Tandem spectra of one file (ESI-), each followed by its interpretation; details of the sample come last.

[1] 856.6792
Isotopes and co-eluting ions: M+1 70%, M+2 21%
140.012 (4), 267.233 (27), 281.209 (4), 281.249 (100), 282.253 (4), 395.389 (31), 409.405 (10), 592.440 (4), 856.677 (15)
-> Head-group and chain ions give phosphatidylethanolamine: PE 18:1_26:0, C49H96NO8P, [M-H]-. Double-bond positions are not determined. It comes off at 1182 s. Energy setting: 30.
Fragment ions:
  856.677 precursor
  409.405 C27H53O2-
  395.389 C26H51O2-
  281.249 C18H33O2-
  267.233 C17H31O2-
  140.012 C2H7NO4P-

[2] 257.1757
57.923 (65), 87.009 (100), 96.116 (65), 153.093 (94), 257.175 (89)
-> Ion formula C14H25O4-; adduct and structure open. Estimated probability 0.96. It comes off at 1230 s. Energy setting: 30.
Fragment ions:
  257.175 precursor
  153.093 C9H13O2-
  87.009 C3H3O3-

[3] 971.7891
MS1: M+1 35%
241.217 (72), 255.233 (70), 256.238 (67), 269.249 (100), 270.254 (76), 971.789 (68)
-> Unknown. It comes off at 1199 s. Energy setting: 30.

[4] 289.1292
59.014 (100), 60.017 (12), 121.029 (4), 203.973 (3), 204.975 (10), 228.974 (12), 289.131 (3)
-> Ion formula C13H21O7-; adduct and structure open. This ion alone may not settle the call. Estimated probability 0.94. It comes off at 1240 s. Energy setting: 30.
Fragment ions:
  289.131 precursor
  59.014 C2H3O2-

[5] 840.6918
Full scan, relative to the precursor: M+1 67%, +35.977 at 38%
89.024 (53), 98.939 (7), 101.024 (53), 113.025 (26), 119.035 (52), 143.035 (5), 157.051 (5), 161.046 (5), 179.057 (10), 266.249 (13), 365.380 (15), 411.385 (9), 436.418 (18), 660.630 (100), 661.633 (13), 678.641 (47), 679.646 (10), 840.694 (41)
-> C49H94NO9-; most likely C49H95NO9 as [M-H]-. No structure assigned. Estimated probability 0.96. It comes off at 1103 s. Energy setting: 30.
Fragment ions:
  840.694 precursor
  678.641 C43H84NO4-
  660.630 C43H82NO3-
  411.385 C26H51O3-
  365.380 C25H49O-
  266.249 C17H32NO-
  179.057 C6H11O6-
  161.046 C6H9O5-
  157.051 C7H9O4-
  143.035 C6H7O4-
  119.035 C4H7O4-
  113.025 C5H5O3-
  101.024 C4H5O3-
  89.024 C3H5O3-

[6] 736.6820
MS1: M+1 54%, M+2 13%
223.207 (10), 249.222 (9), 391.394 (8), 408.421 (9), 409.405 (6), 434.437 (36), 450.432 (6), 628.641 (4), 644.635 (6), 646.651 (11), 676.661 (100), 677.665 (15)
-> C46H90NO5-; most likely C44H87NO3 as [M+CH3COO]-. No structure assigned. Class: Sphingolipids. Estimated probability 0.99. It comes off at 1183 s. Energy setting: 30.
Fragment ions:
  676.661 C44H86NO3- loss of C2H4O2
  646.651 C43H84NO2- loss of C3H6O3
  644.635 C43H82NO2- loss of C3H8O3
  450.432 C29H56NO2-
  434.437 C29H56NO-
  409.405 C27H53O2-
  408.421 C27H54NO-
  391.394 C27H51O-
  249.222 C17H29O-
  223.207 C15H27O-

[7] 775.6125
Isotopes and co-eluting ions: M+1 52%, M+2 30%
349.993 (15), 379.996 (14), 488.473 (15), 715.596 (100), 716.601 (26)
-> No confident match or formula. It comes off at 1167 s. Energy setting: 30.

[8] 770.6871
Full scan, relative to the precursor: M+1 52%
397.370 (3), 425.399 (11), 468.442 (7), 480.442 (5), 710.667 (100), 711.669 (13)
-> C46H92NO7-; most likely C44H89NO5 as [M+CH3COO]-. No structure assigned. Class: Sphingolipids. Estimated probability 0.96. It comes off at 1142 s. Energy setting: 30.
Fragment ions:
  710.667 C44H88NO5- loss of C2H4O2
  480.442 C30H58NO3-
  468.442 C29H58NO3-
  425.399 C27H53O3-

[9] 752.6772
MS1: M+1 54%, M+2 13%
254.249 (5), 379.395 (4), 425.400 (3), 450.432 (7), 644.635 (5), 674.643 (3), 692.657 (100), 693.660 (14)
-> C46H90NO6-; most likely C44H87NO4 as [M+CH3COO]-. No structure assigned. Class: Sphingolipids. Estimated probability 0.99. It comes off at 1160 s. Energy setting: 30.
Fragment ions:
  692.657 C44H86NO4- loss of C2H4O2
  644.635 C43H82NO2-
  450.432 C29H56NO2-
  379.395 C26H51O-
  254.249 C16H32NO-

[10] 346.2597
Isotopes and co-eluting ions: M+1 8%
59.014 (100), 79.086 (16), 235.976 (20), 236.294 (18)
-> Ion formula C18H36NO5-; adduct and structure open. Estimated probability 0.97. It comes off at 1251 s. Energy setting: 30.
Fragment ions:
  59.014 C2H3O2-
Structure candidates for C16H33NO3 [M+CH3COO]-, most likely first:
  20% Lauryl diethanolamide, CCCCCCCCCCCC(=O)N(CCO)CCO
  80% not listed

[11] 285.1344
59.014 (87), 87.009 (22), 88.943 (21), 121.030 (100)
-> Ion formula C14H21O6-; adduct and structure open. Estimated probability 0.97. It comes off at 1110 s. Energy setting: 30.
Fragment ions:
  121.030 C7H5O2-
  87.009 C3H3O3-
  59.014 C2H3O2-

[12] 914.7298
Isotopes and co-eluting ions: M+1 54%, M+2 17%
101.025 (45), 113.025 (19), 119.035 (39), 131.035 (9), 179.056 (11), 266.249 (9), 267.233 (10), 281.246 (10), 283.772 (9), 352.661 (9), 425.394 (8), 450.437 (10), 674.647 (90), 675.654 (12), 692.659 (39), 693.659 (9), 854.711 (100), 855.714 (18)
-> C52H100NO11-; most likely C50H97NO9 as [M+CH3COO]-. No structure assigned. Class: Sphingolipids. Estimated probability 0.98. It comes off at 1118 s. Energy setting: 30.
Fragment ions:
  854.711 C50H96NO9- loss of C2H4O2
  674.647 C44H84NO3-
  267.233 C17H31O2-
  266.249 C17H32NO-
  179.056 C6H11O6-
  131.035 C5H7O4-
  119.035 C4H7O4-
  113.025 C5H5O3-
  101.025 C4H5O3-

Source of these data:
Mass spectrometer: Thermo Orbitrap ID-X Tribrid
Study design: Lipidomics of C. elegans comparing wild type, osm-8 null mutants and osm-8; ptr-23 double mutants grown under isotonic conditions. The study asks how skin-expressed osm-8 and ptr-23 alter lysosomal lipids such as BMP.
Method: negative mode lipidomics, C18
Run type: pooled QC
Run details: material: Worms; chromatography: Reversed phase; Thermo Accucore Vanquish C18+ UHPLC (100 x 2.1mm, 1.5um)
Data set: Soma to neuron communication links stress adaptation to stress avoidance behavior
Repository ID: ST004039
